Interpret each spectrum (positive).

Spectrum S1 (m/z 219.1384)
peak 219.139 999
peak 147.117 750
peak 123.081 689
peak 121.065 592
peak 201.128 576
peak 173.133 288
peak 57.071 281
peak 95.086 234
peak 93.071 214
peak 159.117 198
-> Ion formula C14H19O2+; adduct and structure open. Confidence 1.00. Eluted at 14.6 min.
Peak formulas, by exact mass: 57.071 C4H9+; 93.071 C7H9+; 95.086 C7H11+; 121.065 C8H9O+; 123.081 C8H11O+; 147.117 C11H15+; 159.117 C12H15+; 173.133 C13H17+; 201.128 C14H17O+; 219.139 precursor

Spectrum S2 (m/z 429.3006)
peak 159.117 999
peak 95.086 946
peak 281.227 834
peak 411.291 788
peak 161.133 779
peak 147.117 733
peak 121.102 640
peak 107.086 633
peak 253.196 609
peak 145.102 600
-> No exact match. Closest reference: Hecogenin, CC1CCC2(OC1)OC1CC3C4CCC5CC(O)CCC5(C)C4CC(=O)C3(C)C1C2C ([M+H]+ 431.3156), shifted by -2.0157 (-H2). 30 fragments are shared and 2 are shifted. Likely C27H40O4, observed as [M+H]+. The link is tentative. Eluted at 14.7 min.
Peak formulas, by exact mass: 95.086 C7H11+; 107.086 C8H11+; 121.102 C9H13+; 145.102 C11H13+; 147.117 C11H15+; 159.117 C12H15+; 161.133 C12H17+; 281.227 C21H29+; 411.291 C27H39O3+

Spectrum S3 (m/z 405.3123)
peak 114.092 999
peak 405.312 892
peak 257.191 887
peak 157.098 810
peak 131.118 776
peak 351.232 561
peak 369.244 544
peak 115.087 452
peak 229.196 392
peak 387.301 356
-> Best ion formula, uncertain: C24H41N2O3+. Confidence 0.59. Eluted at 14.8 min.
Peak formulas, by exact mass: 114.092 C6H12NO+; 115.087 C5H11N2O+; 131.118 C6H15N2O+; 157.098 C7H13N2O2+; 229.196 C17H25+; 257.191 C18H25O+; 387.301 C24H39N2O2+; 405.312 precursor

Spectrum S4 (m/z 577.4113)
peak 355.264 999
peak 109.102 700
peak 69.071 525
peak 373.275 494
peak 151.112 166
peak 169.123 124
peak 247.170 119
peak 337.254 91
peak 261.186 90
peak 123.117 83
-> C34H57O7+; most likely C34H56O7 as [M+H]+. No structure assigned. Likely class: Steroids and steroid derivatives. Confidence 0.96. Eluted at 14.8 min.
Peak formulas, by exact mass: 69.071 C5H9+; 109.102 C8H13+; 123.117 C9H15+; 151.112 C10H15O+; 169.123 C10H17O2+; 247.170 C16H23O2+; 261.186 C17H25O2+; 355.264 C24H35O2+; 373.275 C24H37O3+

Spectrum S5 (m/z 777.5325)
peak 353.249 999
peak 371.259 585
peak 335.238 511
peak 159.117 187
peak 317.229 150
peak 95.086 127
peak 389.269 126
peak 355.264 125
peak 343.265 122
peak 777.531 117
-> Ion formula C48H73O8+; adduct and structure open. Likely class: Steroids and steroid derivatives. Confidence 0.96. Eluted at 15.0 min.
Peak formulas, by exact mass: 95.086 C7H11+; 159.117 C12H15+; 317.229 C24H29+; 335.238 C24H31O+; 343.265 C23H35O2+; 353.249 C24H33O2+; 355.264 C24H35O2+; 371.259 C24H35O3+; 389.269 C24H37O4+; 777.531 precursor

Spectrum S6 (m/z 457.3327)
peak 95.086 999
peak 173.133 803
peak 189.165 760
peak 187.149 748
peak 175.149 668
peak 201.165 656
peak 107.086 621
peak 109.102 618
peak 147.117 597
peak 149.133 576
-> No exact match. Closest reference: Asiatic Acid, CC1CCC2(C(=O)O)CCC3(C)C(=CCC4C5(C)CC(O)C(O)C(C)(CO)C5CCC43C)C2C1C ([M+H-H2O]+ 471.3469), shifted by -14.0157 (-CH2). 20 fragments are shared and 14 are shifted. Ion formula C29H45O4+. The link is tentative. Eluted at 15.1 min.
Peak formulas, by exact mass: 95.086 C7H11+; 107.086 C8H11+; 109.102 C8H13+; 147.117 C11H15+; 149.133 C11H17+; 173.133 C13H17+; 175.149 C13H19+; 187.149 C14H19+; 189.165 C14H21+; 201.165 C15H21+

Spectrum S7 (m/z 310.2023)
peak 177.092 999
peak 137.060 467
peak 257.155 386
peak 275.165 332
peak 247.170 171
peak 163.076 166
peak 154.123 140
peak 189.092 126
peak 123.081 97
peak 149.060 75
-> Ion formula C17H28NO4+; adduct and structure open. Confidence 1.00. Eluted at 15.1 min.
Peak formulas, by exact mass: 123.081 C8H11O+; 137.060 C8H9O2+; 149.060 C9H9O2+; 154.123 C9H16NO+; 163.076 C10H11O2+; 177.092 C11H13O2+; 247.170 C16H23O2+; 257.155 C17H21O2+; 275.165 C17H23O3+

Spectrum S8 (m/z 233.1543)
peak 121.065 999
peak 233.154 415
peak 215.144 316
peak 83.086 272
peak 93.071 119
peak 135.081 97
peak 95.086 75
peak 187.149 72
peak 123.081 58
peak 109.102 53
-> Ion formula C15H21O2+; adduct and structure open. Confidence 1.00. Eluted at 15.2 min.
Peak formulas, by exact mass: 83.086 C6H11+; 93.071 C7H9+; 95.086 C7H11+; 109.102 C8H13+; 121.065 C8H9O+; 123.081 C8H11O+; 135.081 C9H11O+; 187.149 C14H19+; 215.144 C15H19O+; 233.154 precursor

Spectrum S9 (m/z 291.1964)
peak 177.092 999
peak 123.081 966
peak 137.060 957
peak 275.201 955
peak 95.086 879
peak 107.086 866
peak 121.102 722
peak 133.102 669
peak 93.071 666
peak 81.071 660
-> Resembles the [M+H-H2O]+ spectrum of FA 18:3;O2 (m/z 293.2111); the precursor differs by -H2. 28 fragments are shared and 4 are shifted. That gives C18H27O3+. The scaffold is a hypothesis. Eluted at 15.3 min.
Peak formulas, by exact mass: 81.071 C6H9+; 93.071 C7H9+; 95.086 C7H11+; 107.086 C8H11+; 121.102 C9H13+; 123.081 C8H11O+; 133.102 C10H13+

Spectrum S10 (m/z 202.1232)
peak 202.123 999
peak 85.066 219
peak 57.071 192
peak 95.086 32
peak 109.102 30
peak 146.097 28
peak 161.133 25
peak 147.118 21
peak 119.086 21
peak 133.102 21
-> C13H16NO+; most likely C13H15NO as [M+H]+. No structure assigned. Confidence 0.98. Eluted at 15.3 min.
Peak formulas, by exact mass: 57.071 C4H9+; 85.066 C5H9O+; 95.086 C7H11+; 109.102 C8H13+; 119.086 C9H11+; 133.102 C10H13+; 146.097 C10H12N+; 147.118 C11H15+; 202.123 precursor

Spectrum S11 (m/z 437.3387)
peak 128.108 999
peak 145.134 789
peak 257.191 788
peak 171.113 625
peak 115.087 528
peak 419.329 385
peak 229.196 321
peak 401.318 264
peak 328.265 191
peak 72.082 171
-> C25H45N2O4+; most likely C25H44N2O4 as [M+H]+. No structure assigned. Confidence 0.80. Eluted at 15.3 min.
Peak formulas, by exact mass: 72.082 C4H10N+; 115.087 C5H11N2O+; 128.108 C7H14NO+; 145.134 C7H17N2O+; 171.113 C8H15N2O2+; 229.196 C17H25+; 328.265 C22H34NO+; 401.318 C25H41N2O2+; 419.329 C25H43N2O3+

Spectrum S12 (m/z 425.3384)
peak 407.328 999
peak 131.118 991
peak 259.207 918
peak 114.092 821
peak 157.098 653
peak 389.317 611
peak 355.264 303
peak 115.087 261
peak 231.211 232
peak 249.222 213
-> Best ion formula, uncertain: C24H45N2O4+. Confidence 0.77. Eluted at 15.4 min.
Peak formulas, by exact mass: 114.092 C6H12NO+; 115.087 C5H11N2O+; 131.118 C6H15N2O+; 157.098 C7H13N2O2+; 231.211 C17H27+; 249.222 C17H29O+; 389.317 C24H41N2O2+; 407.328 C24H43N2O3+

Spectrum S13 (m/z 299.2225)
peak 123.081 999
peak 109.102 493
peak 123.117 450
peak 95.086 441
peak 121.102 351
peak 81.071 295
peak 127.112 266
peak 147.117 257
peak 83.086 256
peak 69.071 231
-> C17H31O4+; most likely C17H30O4 as [M+H]+. No structure assigned. Confidence 0.82. Eluted at 15.5 min.
Peak formulas, by exact mass: 69.071 C5H9+; 81.071 C6H9+; 83.086 C6H11+; 95.086 C7H11+; 109.102 C8H13+; 121.102 C9H13+; 123.081 C8H11O+; 123.117 C9H15+; 127.112 C8H15O+; 147.117 C11H15+

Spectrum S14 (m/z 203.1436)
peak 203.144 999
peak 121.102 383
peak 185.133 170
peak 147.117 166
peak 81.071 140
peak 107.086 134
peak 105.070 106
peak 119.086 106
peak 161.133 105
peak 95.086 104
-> Level 3: related to the [M+H-H2O]+ ion of 1-methyl-4-(6-methylhept-5-en-2-yl)-2,3-dioxabicyclo[2.2.2]oct-5-ene, CC(C)=CCCC(C)C12C=CC(C)(CC1)OO2, with -CH4 (-16.0313 Da). (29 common, 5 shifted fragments) Ion formula C14H19O+. The formula is firmer than the structure. Eluted at 15.5 min.
Peak formulas, by exact mass: 81.071 C6H9+; 95.086 C7H11+; 105.070 C8H9+; 107.086 C8H11+; 119.086 C9H11+; 121.102 C9H13+; 147.117 C11H15+; 161.133 C12H17+; 185.133 C14H17+; 203.144 precursor

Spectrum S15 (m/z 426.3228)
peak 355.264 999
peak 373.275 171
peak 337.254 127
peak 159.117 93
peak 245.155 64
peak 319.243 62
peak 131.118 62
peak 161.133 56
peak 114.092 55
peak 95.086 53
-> Ion formula C24H44NO5+; adduct and structure open. Likely class: Steroids and steroid derivatives. Confidence 1.00. Eluted at 15.6 min.
Peak formulas, by exact mass: 95.086 C7H11+; 159.117 C12H15+; 161.133 C12H17+; 337.254 C24H33O+; 355.264 C24H35O2+; 373.275 C24H37O3+

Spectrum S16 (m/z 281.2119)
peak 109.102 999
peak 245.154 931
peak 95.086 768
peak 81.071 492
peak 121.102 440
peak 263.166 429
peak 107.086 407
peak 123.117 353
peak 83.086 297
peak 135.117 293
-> Ion formula C17H29O3+; adduct and structure open. Confidence 1.00. Eluted at 15.6 min.
Peak formulas, by exact mass: 81.071 C6H9+; 83.086 C6H11+; 95.086 C7H11+; 107.086 C8H11+; 109.102 C8H13+; 121.102 C9H13+; 123.117 C9H15+; 135.117 C10H15+

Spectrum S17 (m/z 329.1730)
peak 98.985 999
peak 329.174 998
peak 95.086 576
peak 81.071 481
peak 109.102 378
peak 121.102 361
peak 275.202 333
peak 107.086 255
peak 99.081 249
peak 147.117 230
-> C18H26NaO4+; most likely C18H26O4 as [M+Na]+. No structure assigned. Another ion of the same compound would help confirm this. Confidence 0.93. Eluted at 15.8 min.
Peak formulas, by exact mass: 81.071 C6H9+; 95.086 C7H11+; 99.081 C6H11O+; 107.086 C8H11+; 109.102 C8H13+; 121.102 C9H13+; 147.117 C11H15+; 329.174 precursor

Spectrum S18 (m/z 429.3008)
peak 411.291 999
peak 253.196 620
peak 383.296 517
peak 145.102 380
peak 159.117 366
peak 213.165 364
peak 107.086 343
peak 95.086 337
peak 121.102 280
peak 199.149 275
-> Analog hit: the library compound | COC(=O)C(C)=CCCC(C)C1CCC2C3C(O)CC4CC(O)CCC4(C)C3CC(O)C12C | [M+H-2H2O]+ | delta +1.9793 | +O -CH2. 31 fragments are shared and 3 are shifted. That gives C27H41O4+. The link is tentative. Eluted at 15.8 min.
Peak formulas, by exact mass: 95.086 C7H11+; 107.086 C8H11+; 121.102 C9H13+; 145.102 C11H13+; 159.117 C12H15+; 199.149 C15H19+; 213.165 C16H21+; 253.196 C19H25+; 411.291 C27H39O3+

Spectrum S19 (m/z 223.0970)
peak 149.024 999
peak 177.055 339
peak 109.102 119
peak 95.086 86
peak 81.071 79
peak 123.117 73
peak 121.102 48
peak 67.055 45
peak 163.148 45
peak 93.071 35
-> Diethyl phthalate, CCOC(=O)c1ccccc1C(=O)OCC or a close isomer (C12H14O4, [M+H]+). Likely class: Benzene and substituted derivatives. Confidence 0.91. Eluted at 15.8 min.
Structure candidates for C12H14O4 [M+H]+, most likely first: Diethyl phthalate, CCOC(=O)c1ccccc1C(=O)OCC: 0.41; something else: 0.59
Peak formulas, by exact mass: 67.055 C5H7+; 81.071 C6H9+; 95.086 C7H11+; 109.102 C8H13+; 121.102 C9H13+; 123.117 C9H15+; 149.024 C8H5O3+; 177.055 C10H9O3+

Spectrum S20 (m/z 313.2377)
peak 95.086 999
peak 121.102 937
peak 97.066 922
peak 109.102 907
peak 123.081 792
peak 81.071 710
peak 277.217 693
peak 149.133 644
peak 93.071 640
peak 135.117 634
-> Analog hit: FA 18:3;O | [M+H]+ | delta +18.0106 | +H2O. (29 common, 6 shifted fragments) That gives C18H33O4+. Likely change: water added: a hydrated form, or a less dehydrated ion of the same compound. The formula is firmer than the structure. Eluted at 15.9 min.
Peak formulas, by exact mass: 81.071 C6H9+; 93.071 C7H9+; 95.086 C7H11+; 97.066 C6H9O+; 109.102 C8H13+; 121.102 C9H13+; 123.081 C8H11O+; 135.117 C10H15+; 149.133 C11H17+; 277.217 C18H29O2+

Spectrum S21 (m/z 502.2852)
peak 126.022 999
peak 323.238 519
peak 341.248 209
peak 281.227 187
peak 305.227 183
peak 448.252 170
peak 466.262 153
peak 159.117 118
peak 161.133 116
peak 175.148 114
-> C25H44NO7S+; most likely C25H43NO7S as [M+H]+. No structure assigned. Likely class: Steroids and steroid derivatives. Confidence 0.94. Eluted at 16.0 min.
Structure candidates for C25H43NO7S [M+H]+, most likely first: CC(CC(=O)NCCS(=O)(=O)O)C1CCC2C3C(O)C(O)C4CC(O)CCC4(C)C3CCC12C (in silico): 0.13; CC(CC(=O)NCCS(=O)(=O)O)C1CCC2C3C(O)CC4CC(O)CCC4(C)C3CC(O)C12C: 0.06; CC12CCC(O)CC1CC(O)C1C2CCC2(C)C(C(CO)CC(=O)NCCS(=O)(=O)O)CCC12 (in silico): 0.03; something else: 0.78
Peak formulas, by exact mass: 126.022 C2H8NO3S+; 159.117 C12H15+; 161.133 C12H17+; 175.148 C13H19+; 305.227 C23H29+; 323.238 C23H31O+; 341.248 C23H33O2+; 448.252 C25H38NO4S+; 466.262 C25H40NO5S+

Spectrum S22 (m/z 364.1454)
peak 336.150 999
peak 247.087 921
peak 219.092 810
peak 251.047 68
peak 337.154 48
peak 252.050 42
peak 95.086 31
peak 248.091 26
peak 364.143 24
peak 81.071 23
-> C24H18N3O+; most likely C24H17N3O as [M+H]+. No structure assigned. Likely class: Indoles and derivatives. Confidence 0.98. Eluted at 16.1 min.
Structure candidates for C24H17N3O [M+H]+, most likely first: Trisindoline, O=C1Nc2ccccc2C1(c1c[nH]c2ccccc12)c1c[nH]c2ccccc12: 0.30; 3,3-bis(1H-indol-2-yl)-1H-indol-2-one, O=C1Nc2ccccc2C1(c1cc2ccccc2[nH]1)c1cc2ccccc2[nH]1: 0.10; O=C1Nc2ccccc2C1(c1cc2ccccc2[nH]1)c1c[nH]c2ccccc12 (in silico): 0.03; something else: 0.57
Peak formulas, by exact mass: 219.092 C15H11N2+; 247.087 C16H11N2O+; 336.150 C23H18N3+; 364.143 precursor

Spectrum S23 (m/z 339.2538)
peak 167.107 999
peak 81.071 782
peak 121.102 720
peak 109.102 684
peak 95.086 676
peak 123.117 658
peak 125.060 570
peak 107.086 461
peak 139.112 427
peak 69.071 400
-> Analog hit: FA 18:1;O2 | [M+H-H2O]+ | delta +42.0106 | +C2H2O. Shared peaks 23, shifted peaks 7. That gives C20H35O4+. The link is tentative. Eluted at 16.1 min.
Peak formulas, by exact mass: 69.071 C5H9+; 81.071 C6H9+; 95.086 C7H11+; 107.086 C8H11+; 109.102 C8H13+; 121.102 C9H13+; 123.117 C9H15+; 125.060 C7H9O2+; 139.112 C9H15O+; 167.107 C10H15O2+

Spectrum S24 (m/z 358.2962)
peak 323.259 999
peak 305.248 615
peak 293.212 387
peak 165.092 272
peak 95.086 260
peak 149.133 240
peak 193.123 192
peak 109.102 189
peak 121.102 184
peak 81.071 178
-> Ion formula C20H40NO4+; adduct and structure open. Confidence 0.93. Eluted at 16.3 min.
Peak formulas, by exact mass: 81.071 C6H9+; 95.086 C7H11+; 109.102 C8H13+; 121.102 C9H13+; 149.133 C11H17+; 165.092 C10H13O2+; 193.123 C12H17O2+; 305.248 C20H33O2+; 323.259 C20H35O3+

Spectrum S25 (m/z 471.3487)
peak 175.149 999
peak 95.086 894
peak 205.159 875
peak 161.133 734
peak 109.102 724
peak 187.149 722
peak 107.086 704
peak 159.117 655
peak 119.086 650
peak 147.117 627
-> Ion formula C30H47O4+; adduct and structure open. Likely class: Prenol lipids. Confidence 1.00. Eluted at 16.3 min.
Peak formulas, by exact mass: 95.086 C7H11+; 107.086 C8H11+; 109.102 C8H13+; 119.086 C9H11+; 147.117 C11H15+; 159.117 C12H15+; 161.133 C12H17+; 175.149 C13H19+; 187.149 C14H19+; 205.159 C14H21O+

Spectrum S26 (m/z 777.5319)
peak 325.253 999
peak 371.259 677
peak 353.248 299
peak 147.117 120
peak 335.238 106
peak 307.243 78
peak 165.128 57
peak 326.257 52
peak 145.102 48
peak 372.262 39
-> Ion formula C48H73O8+; adduct and structure open. Likely class: Steroids and steroid derivatives. Confidence 1.00. Eluted at 16.4 min.
Peak formulas, by exact mass: 145.102 C11H13+; 147.117 C11H15+; 165.128 C11H17O+; 307.243 C23H31+; 325.253 C23H33O+; 335.238 C24H31O+; 353.248 C24H33O2+; 371.259 C24H35O3+

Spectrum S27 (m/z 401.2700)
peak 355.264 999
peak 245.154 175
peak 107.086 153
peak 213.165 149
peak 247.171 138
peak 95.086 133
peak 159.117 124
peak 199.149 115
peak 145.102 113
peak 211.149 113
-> C25H37O4+; most likely C25H40O6 as [M+H-2H2O]+. No structure assigned. Likely class: Steroids and steroid derivatives. Confidence 0.83. Eluted at 16.5 min.
Structure candidates for C25H40O6 [M+H-2H2O]+, most likely first: CC(CCC(=O)O)C1CCC2C3C(O)CC4CC(OC=O)CCC4(C)C3CC(O)C12C (in silico): 0.13; something else: 0.87
Peak formulas, by exact mass: 95.086 C7H11+; 107.086 C8H11+; 145.102 C11H13+; 159.117 C12H15+; 199.149 C15H19+; 211.149 C16H19+; 213.165 C16H21+; 245.154 C16H21O2+; 247.171 C16H23O2+; 355.264 C24H35O2+

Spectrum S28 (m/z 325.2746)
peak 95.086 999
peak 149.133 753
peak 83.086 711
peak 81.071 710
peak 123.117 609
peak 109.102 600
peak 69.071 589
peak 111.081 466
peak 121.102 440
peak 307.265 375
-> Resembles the [M+H]+ spectrum of FA 18:1 (m/z 283.2632); the precursor differs by +C2H2O. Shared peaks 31, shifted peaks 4. Ion C20H37O3+, neutral C20H36O3. Treat the relationship as a lead only. Eluted at 16.5 min.
Peak formulas, by exact mass: 69.071 C5H9+; 81.071 C6H9+; 83.086 C6H11+; 95.086 C7H11+; 109.102 C8H13+; 111.081 C7H11O+; 121.102 C9H13+; 123.117 C9H15+; 149.133 C11H17+; 307.265 C20H35O2+

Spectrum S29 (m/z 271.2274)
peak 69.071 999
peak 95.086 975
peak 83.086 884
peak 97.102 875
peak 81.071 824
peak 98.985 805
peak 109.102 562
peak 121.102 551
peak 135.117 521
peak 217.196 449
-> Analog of FA 16:1; mass difference +15.9949, +O. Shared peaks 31, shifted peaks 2. That gives C16H30O3 ([M+H]+). Suggests an extra oxygen (hydroxylated or oxidized form). The scaffold is a hypothesis. Eluted at 16.9 min.
Peak formulas, by exact mass: 69.071 C5H9+; 81.071 C6H9+; 83.086 C6H11+; 95.086 C7H11+; 97.102 C7H13+; 109.102 C8H13+; 121.102 C9H13+; 135.117 C10H15+

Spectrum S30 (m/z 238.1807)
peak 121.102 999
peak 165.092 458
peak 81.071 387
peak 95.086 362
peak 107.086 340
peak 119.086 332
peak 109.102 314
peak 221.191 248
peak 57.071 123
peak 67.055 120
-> Ion formula C14H24NO2+; adduct and structure open. Confidence 1.00. Eluted at 16.9 min.
Peak formulas, by exact mass: 57.071 C4H9+; 67.055 C5H7+; 81.071 C6H9+; 95.086 C7H11+; 107.086 C8H11+; 109.102 C8H13+; 119.086 C9H11+; 121.102 C9H13+; 165.092 C10H13O2+

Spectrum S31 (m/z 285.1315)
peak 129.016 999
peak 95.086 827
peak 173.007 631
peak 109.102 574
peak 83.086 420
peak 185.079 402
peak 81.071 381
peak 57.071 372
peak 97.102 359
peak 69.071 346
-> C12H22NaO6+; most likely C12H22O6 as [M+Na]+. No structure assigned. Confidence 0.92. Eluted at 17.3 min.
Peak formulas, by exact mass: 57.071 C4H9+; 69.071 C5H9+; 81.071 C6H9+; 83.086 C6H11+; 95.086 C7H11+; 97.102 C7H13+; 109.102 C8H13+; 129.016 C3H6NaO4+; 173.007 C4H6NaO6+; 185.079 C7H14NaO4+

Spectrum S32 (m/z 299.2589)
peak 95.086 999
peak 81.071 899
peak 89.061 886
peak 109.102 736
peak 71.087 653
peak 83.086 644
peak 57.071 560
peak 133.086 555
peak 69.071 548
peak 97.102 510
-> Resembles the [M+H-H2O]+ spectrum of FA 18:1 (m/z 265.2526); the precursor differs by +H2O2. 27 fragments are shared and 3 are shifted. Ion formula C18H35O3+. The scaffold is a hypothesis. Eluted at 17.4 min.
Peak formulas, by exact mass: 57.071 C4H9+; 69.071 C5H9+; 71.087 C5H11+; 81.071 C6H9+; 83.086 C6H11+; 95.086 C7H11+; 97.102 C7H13+; 109.102 C8H13+

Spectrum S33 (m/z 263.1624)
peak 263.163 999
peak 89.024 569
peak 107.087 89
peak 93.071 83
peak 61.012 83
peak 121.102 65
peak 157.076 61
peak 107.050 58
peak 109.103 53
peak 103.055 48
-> Ion formula C14H24NaO3+; adduct and structure open. Another ion of the same compound would help confirm this. Confidence 0.93. Eluted at 17.4 min.
Peak formulas, by exact mass: 89.024 C3H5O3+; 93.071 C7H9+; 103.055 C8H7+; 107.050 C7H7O+; 107.087 C8H11+; 109.103 C8H13+; 121.102 C9H13+; 263.163 precursor

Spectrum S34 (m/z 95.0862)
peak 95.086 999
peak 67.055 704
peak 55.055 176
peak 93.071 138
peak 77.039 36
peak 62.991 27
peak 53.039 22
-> Ion formula C7H11+; adduct and structure open. Confidence 1.00. Eluted at 17.5 min.
Peak formulas, by exact mass: 55.055 C4H7+; 67.055 C5H7+; 95.086 precursor

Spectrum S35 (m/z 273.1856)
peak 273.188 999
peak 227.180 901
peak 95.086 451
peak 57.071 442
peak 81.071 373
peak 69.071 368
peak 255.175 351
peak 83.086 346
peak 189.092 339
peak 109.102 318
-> Ion formula C18H25O2+; adduct and structure open. Confidence 1.00. Eluted at 17.6 min.
Peak formulas, by exact mass: 57.071 C4H9+; 69.071 C5H9+; 81.071 C6H9+; 83.086 C6H11+; 95.086 C7H11+; 109.102 C8H13+; 189.092 C12H13O2+; 227.180 C17H23+; 255.175 C18H23O+; 273.188 precursor

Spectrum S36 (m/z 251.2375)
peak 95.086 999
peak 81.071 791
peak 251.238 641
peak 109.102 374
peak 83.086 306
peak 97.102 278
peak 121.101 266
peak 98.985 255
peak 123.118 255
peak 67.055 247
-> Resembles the [M+H-H2O]+ spectrum of FA 18:1 (m/z 265.2526); the precursor differs by -CH2. (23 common, 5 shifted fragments) Ion formula C17H31O+. The link is tentative. Eluted at 17.7 min.
Peak formulas, by exact mass: 67.055 C5H7+; 81.071 C6H9+; 83.086 C6H11+; 95.086 C7H11+; 97.102 C7H13+; 109.102 C8H13+; 121.101 C9H13+; 123.118 C9H15+; 251.238 precursor

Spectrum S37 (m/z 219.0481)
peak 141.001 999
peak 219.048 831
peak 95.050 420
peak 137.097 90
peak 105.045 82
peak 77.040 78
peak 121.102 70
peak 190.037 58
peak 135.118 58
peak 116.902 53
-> C12H11O2S+; most likely C12H10O2S as [M+H]+. No structure assigned. Likely class: Benzene and substituted derivatives. Confidence 0.97. Eluted at 18.0 min.
Structure candidates for C12H10O2S [M+H]+, most likely first: Diphenylsulfone, O=S(=O)(c1ccccc1)c1ccccc1: 0.44; something else: 0.56
Peak formulas, by exact mass: 77.040 C6H5+; 95.050 C6H7O+; 141.001 C6H5O2S+; 219.048 precursor

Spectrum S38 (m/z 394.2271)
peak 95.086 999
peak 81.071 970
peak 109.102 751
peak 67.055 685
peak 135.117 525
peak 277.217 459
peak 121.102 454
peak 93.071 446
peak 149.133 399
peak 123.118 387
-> Ion formula C18H36NO6S+; adduct and structure open. Confidence 0.97. Eluted at 18.0 min.
Peak formulas, by exact mass: 67.055 C5H7+; 81.071 C6H9+; 93.071 C7H9+; 95.086 C7H11+; 109.102 C8H13+; 121.102 C9H13+; 123.118 C9H15+; 135.117 C10H15+; 149.133 C11H17+

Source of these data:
Sample origin: Mus musculus
Acquired on: Q-Exactive
Study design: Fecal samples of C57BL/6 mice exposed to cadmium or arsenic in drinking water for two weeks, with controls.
This injection: medium: drinking water; method: nanoLC Q-Exactive positive DDA; strain: C57BL/6; material: feces; time: 2 weeks exposure
Data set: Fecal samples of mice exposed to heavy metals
